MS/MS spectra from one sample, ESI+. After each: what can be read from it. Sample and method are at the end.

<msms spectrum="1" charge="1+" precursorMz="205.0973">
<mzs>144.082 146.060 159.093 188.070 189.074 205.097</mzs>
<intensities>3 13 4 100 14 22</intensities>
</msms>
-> Ion formula C11H13N2O2+; adduct and structure open. Likely class: Indoles and derivatives. Confidence 1.00. RT = 52 s.
Peak formulas, by exact mass: 205.097 precursor | 188.070 C11H10NO2+ (NH3 lost) | 146.060 C9H8NO+ (C2H5NO lost)

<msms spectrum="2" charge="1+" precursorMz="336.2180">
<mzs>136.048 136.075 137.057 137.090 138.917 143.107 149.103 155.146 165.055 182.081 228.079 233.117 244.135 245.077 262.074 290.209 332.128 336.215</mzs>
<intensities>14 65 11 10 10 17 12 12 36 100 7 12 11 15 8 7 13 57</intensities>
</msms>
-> C19H30NO4+; most likely C19H29NO4 as [M+H]+. No structure assigned. Likely class: Carboxylic acids and derivatives. Confidence 0.96. RT = 299 s.
Peak formulas, by exact mass: 336.215 precursor | 290.209 C18H28NO2+ (CH2O2 lost) | 233.117 C14H17O3+ | 182.081 C9H12NO3+ | 165.055 C9H9O3+ | 143.107 C8H15O2+ | 136.075 C8H10NO+
Candidates for C19H29NO4 [M+H]+, with the chance of each: C10:0 N-Acyl Tyrosine, CCCCCCCCCC(=O)NC(Cc1ccc(O)cc1)C(=O)O (0.31) | none of these (0.69)

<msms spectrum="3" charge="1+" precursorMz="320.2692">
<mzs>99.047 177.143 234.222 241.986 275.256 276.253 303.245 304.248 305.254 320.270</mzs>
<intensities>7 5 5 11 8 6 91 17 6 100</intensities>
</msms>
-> C19H34N3O+; most likely C19H33N3O as [M+H]+. No structure assigned. Confidence 0.92. RT = 314 s.
Peak formulas, by exact mass: 320.270 precursor | 303.245 C19H31N2O+ (NH3 lost) | 234.222 C16H28N+ (C3H6N2O lost)
Candidates for C19H33N3O [M+H]+, with the chance of each: CC(C)CC(CCN(C(C)C)C(C)C)(C(N)=O)c1ccccn1 (0.23) | 3-tetradecylpyrazine-2-carboxamide, CCCCCCCCCCCCCCc1nccnc1C(N)=O (0.06) | none of these (0.71)

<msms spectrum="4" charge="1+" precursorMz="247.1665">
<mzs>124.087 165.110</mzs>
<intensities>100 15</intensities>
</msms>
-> Ion formula C12H19N6+; adduct and structure open. Confidence 0.92. RT = 480 s.
Peak formulas, by exact mass: 124.087 C6H10N3+

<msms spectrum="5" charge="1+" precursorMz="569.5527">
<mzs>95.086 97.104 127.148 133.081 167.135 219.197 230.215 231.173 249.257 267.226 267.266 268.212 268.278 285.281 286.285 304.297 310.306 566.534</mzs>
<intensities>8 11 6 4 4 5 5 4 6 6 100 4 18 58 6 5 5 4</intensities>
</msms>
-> Ion formula C36H73O4+; adduct and structure open. Confidence 1.00. RT = 493 s.
Peak formulas, by exact mass: 285.281 C18H37O2+ | 267.266 C18H35O+ | 249.257 C18H33+ | 219.197 C12H27O3+ | 127.148 C9H19+ | 95.086 C7H11+

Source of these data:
Organism or sample type: Staphylococcus warneri
Mass spectrometer: maXis
This injection: setting: healthy human skin isolate; material: bacterial culture supernatant extract; medium: Tryptic Soy Broth; extract: methanol
Study: Staphylococcus healthy skin isolates
Accession: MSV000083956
